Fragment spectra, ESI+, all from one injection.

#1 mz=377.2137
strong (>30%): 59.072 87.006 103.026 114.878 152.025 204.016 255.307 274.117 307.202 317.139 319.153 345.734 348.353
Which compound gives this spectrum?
Not annotated. tR 6.3 min.

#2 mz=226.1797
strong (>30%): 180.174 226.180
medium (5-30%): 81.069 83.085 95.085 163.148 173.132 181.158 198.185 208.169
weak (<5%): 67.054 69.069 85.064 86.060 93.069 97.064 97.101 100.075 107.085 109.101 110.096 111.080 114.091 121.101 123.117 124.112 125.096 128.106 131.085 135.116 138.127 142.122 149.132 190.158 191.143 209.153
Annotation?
The ion is C13H24NO2+. (p = 1.00). tR 6.4 min.
Annotated peaks: 226.180: C13H24NO2+ (precursor) | 209.153: C13H21O2+ (NH3 lost) | 208.169: C13H22NO+ (H2O lost) | 198.185: C12H24NO+ (CO lost) | 191.143: C13H19O+ (H2O + NH3 lost) | 190.158: C13H20N+ (2 H2O lost) | 181.158: C12H21O+ (CH3NO lost) | 180.174: C12H22N+ (CH2O2 lost) | 173.132: C13H17+ (2 H2O + NH3 lost) | 163.148: C12H19+ (CH5NO2 lost) | 138.127: C9H16N+ (C4H8O2 lost) | 128.106: C7H14NO+ (C6H10O lost) | 125.096: C8H13O+ (C5H11NO lost) | 124.112: C8H14N+ (C5H10O2 lost) | 121.101: C9H13+ (C4H11NO2 lost) | 114.091: C6H12NO+ (C7H12O lost) | 111.080: C7H11O+ (C6H13NO lost) | 109.101: C8H13+ (C5H11NO2 lost) | 107.085: C8H11+ (C5H13NO2 lost) | 100.075: C5H10NO+ (C8H14O lost) | 97.101: C7H13+ (C6H11NO2 lost) | 97.064: C6H9O+ (C7H15NO lost) | 95.085: C7H11+ (C6H13NO2 lost) | 93.069: C7H9+ (C6H15NO2 lost) | 83.085: C6H11+ (C7H13NO2 lost) | 81.069: C6H9+ (C7H15NO2 lost)

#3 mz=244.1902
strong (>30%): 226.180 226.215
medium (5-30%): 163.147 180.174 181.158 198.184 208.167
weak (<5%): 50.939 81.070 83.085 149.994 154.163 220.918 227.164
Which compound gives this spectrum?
C13H26NO3+; most likely C13H25NO3 as [M+H]+. No structure assigned. (p = 0.97). tR 6.4 min.
Annotated peaks: 227.164: C13H23O3+ (NH3 lost) | 226.180: C13H24NO2+ (H2O lost) | 198.184: C12H24NO+ (CH2O2 lost) | 181.158: C12H21O+ (CH5NO2 lost) | 180.174: C12H22N+ (CH2O2 + H2O lost) | 163.147: C12H19+ (CH7NO3 lost)
Structure candidates for C13H25NO3 [M+H]+, most likely first: 13-amino-13-oxotridecanoic acid, NC(=O)CCCCCCCCCCCC(=O)O (in silico) (8%) | N-Undecanoylglycine, CCCCCCCCCCC(=O)NCC(=O)O (5%) | NCCCC(=O)CCCCCCCCC(=O)O (in silico) (4%) | something else (83%)

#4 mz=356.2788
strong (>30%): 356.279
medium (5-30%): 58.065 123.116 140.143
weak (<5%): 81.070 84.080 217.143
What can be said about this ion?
The ion is C20H38NO4+. (p = 1.00). tR 6.6 min.
Annotated peaks: 356.279: C20H38NO4+ (precursor) | 217.143: C11H21O4+ (C9H17N lost) | 140.143: C9H18N+ | 123.116: C9H15+ | 84.080: C5H10N+ | 81.070: C6H9+ | 58.065: C3H8N+

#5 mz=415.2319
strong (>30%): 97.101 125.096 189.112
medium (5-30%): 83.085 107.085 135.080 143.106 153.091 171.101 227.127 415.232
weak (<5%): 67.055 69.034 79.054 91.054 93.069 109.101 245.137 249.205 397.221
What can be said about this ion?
The ion is C21H35O8+. (p = 0.96). tR 6.8 min.
Annotated peaks: 415.232: C21H35O8+ (precursor) | 397.221: C21H33O7+ (H2O lost) | 227.127: C12H19O4+ (C9H16O4 lost) | 189.112: C9H17O4+ | 171.101: C9H15O3+ | 153.091: C9H13O2+ | 143.106: C8H15O2+ | 135.080: C9H11O+ | 125.096: C8H13O+ | 107.085: C8H11+ | 97.101: C7H13+ | 83.085: C6H11+

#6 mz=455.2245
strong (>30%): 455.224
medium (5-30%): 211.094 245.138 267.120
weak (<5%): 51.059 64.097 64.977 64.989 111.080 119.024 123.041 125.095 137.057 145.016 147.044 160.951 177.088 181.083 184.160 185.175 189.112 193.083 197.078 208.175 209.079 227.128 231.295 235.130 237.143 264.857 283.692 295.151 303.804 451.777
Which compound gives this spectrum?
C21H36NaO9+; most likely C21H36O9 as [M+Na]+. No structure assigned. (p = 0.94). tR 6.8 min.
Annotated peaks: 455.224: C21H36NaO9+ (precursor) | 295.151: C14H24NaO5+ (C7H12O4 lost) | 267.120: C12H20NaO5+ (C9H16O4 lost) | 245.138: C12H21O5+ | 235.130: C12H20NaO3+ | 211.094: C9H16NaO4+ | 209.079: C9H14NaO4+ | 197.078: C8H14NaO4+ | 181.083: C8H14NaO3+ | 147.044: C9H7O2+ | 137.057: C6H10NaO2+ | 125.095: C8H13O+ | 123.041: C5H8NaO2+

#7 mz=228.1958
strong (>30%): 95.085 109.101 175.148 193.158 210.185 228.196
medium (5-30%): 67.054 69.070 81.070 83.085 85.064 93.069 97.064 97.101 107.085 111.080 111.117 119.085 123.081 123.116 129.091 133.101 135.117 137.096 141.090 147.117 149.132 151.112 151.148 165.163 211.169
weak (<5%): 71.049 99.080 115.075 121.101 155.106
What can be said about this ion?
The ion is C13H26NO2+. Class: Fatty Acyls. (p = 1.00). tR 7.1 min.
Annotated peaks: 228.196: C13H26NO2+ (precursor) | 211.169: C13H23O2+ (NH3 lost) | 210.185: C13H24NO+ (H2O lost) | 193.158: C13H21O+ (H2O + NH3 lost) | 175.148: C13H19+ (2 H2O + NH3 lost) | 165.163: C12H21+ (CH5NO2 lost) | 155.106: C9H15O2+ (C4H11N lost) | 151.148: C11H19+ (C2H7NO2 lost) | 151.112: C10H15O+ (C3H11NO lost) | 149.132: C11H17+ (C2H9NO2 lost) | 147.117: C11H15+ (C2H11NO2 lost) | 141.090: C8H13O2+ (C5H13N lost) | 135.117: C10H15+ (C3H11NO2 lost) | 133.101: C10H13+ (C3H13NO2 lost) | 129.091: C7H13O2+ (C6H13N lost) | 123.116: C9H15+ (C4H11NO2 lost) | 123.081: C8H11O+ (C5H15NO lost) | 121.101: C9H13+ (C4H13NO2 lost) | 119.085: C9H11+ (C4H15NO2 lost) | 115.075: C6H11O2+ (C7H15N lost) | 111.117: C8H15+ (C5H11NO2 lost) | 111.080: C7H11O+ (C6H15NO lost) | 109.101: C8H13+ (C5H13NO2 lost) | 107.085: C8H11+ (C5H15NO2 lost) | 97.101: C7H13+ (C6H13NO2 lost) | 97.064: C6H9O+ (C7H17NO lost) | 95.085: C7H11+ (C6H15NO2 lost) | 93.069: C7H9+ (C6H17NO2 lost) | 85.064: C5H9O+ (C8H17NO lost) | 83.085: C6H11+ (C7H15NO2 lost) | 81.070: C6H9+ (C7H17NO2 lost) | 69.070: C5H9+ (C8H17NO2 lost) | 67.054: C5H7+ (C8H19NO2 lost)

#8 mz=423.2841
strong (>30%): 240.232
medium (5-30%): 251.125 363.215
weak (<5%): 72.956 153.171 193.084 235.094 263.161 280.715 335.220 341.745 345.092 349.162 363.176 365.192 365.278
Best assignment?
No confident match or formula. tR 7.5 min.

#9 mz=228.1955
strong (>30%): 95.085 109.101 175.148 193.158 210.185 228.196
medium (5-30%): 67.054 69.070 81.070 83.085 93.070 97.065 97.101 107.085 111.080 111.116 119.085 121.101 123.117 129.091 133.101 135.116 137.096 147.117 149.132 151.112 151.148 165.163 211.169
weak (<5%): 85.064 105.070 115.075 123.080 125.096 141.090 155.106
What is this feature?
The ion is C13H26NO2+. (p = 1.00). tR 8.2 min.
Annotated peaks: 228.196: C13H26NO2+ (precursor) | 211.169: C13H23O2+ (NH3 lost) | 210.185: C13H24NO+ (H2O lost) | 193.158: C13H21O+ (H2O + NH3 lost) | 175.148: C13H19+ (2 H2O + NH3 lost) | 165.163: C12H21+ (CH5NO2 lost) | 155.106: C9H15O2+ (C4H11N lost) | 151.148: C11H19+ (C2H7NO2 lost) | 151.112: C10H15O+ (C3H11NO lost) | 149.132: C11H17+ (C2H9NO2 lost) | 147.117: C11H15+ (C2H11NO2 lost) | 141.090: C8H13O2+ (C5H13N lost) | 135.116: C10H15+ (C3H11NO2 lost) | 133.101: C10H13+ (C3H13NO2 lost) | 129.091: C7H13O2+ (C6H13N lost) | 125.096: C8H13O+ (C5H13NO lost) | 123.117: C9H15+ (C4H11NO2 lost) | 123.080: C8H11O+ (C5H15NO lost) | 121.101: C9H13+ (C4H13NO2 lost) | 119.085: C9H11+ (C4H15NO2 lost) | 115.075: C6H11O2+ (C7H15N lost) | 111.116: C8H15+ (C5H11NO2 lost) | 111.080: C7H11O+ (C6H15NO lost) | 109.101: C8H13+ (C5H13NO2 lost) | 107.085: C8H11+ (C5H15NO2 lost) | 97.101: C7H13+ (C6H13NO2 lost) | 97.065: C6H9O+ (C7H17NO lost) | 95.085: C7H11+ (C6H15NO2 lost) | 93.070: C7H9+ (C6H17NO2 lost) | 83.085: C6H11+ (C7H15NO2 lost) | 81.070: C6H9+ (C7H17NO2 lost) | 69.070: C5H9+ (C8H17NO2 lost) | 67.054: C5H7+ (C8H19NO2 lost)

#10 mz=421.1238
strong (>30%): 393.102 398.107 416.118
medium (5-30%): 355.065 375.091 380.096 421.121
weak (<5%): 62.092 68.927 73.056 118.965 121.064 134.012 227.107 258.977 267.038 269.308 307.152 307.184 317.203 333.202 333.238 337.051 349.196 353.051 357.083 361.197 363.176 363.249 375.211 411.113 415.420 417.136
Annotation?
Unknown. tR 8.6 min.

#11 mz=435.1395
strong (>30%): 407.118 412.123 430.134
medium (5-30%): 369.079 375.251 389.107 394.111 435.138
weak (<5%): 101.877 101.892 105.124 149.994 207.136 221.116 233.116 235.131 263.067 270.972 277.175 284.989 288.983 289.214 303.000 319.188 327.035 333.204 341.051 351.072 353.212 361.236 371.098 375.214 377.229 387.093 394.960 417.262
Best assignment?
Not annotated. tR 8.7 min.

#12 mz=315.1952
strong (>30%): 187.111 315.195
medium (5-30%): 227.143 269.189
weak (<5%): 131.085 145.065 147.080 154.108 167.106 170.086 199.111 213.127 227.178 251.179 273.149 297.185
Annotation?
Level 2: 1,4a-dimethyl-9-oxo-7-propan-2-yl-3,4,10,10a-tetrahydro-2H-phenanthrene-1-carboxylic acid | C20H26O3 | [M+H]+ | CC(C)c1ccc2c(c1)C(=O)CC1C(C)(C(=O)O)CCCC21C. Compound class: Lipids and lipid-like molecules > Prenol lipids. tR 9.2 min.
Annotated peaks: 315.195: C20H27O3+ (precursor) | 273.149: C17H21O3+ (C3H6 lost) | 269.189: C19H25O+ (CH2O2 lost) | 251.179: C19H23+ (CH2O2 + H2O lost) | 227.178: C17H23+ (C3H4O3 lost) | 227.143: C16H19O+ (C4H8O2 lost) | 213.127: C15H17O+ (C5H10O2 lost) | 199.111: C14H15O+ (C6H12O2 lost) | 187.111: C13H15O+ (C7H12O2 lost) | 147.080: C10H11O+ (C10H16O2 lost) | 145.065: C10H9O+ (C10H18O2 lost) | 131.085: C10H11+ (C10H16O3 lost)

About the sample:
Acquired on: LTQ Orbitrap Elite
Sample: method: LC-MS/MS positive mode, LTQ Orbitrap Elite; run type: blank
Project: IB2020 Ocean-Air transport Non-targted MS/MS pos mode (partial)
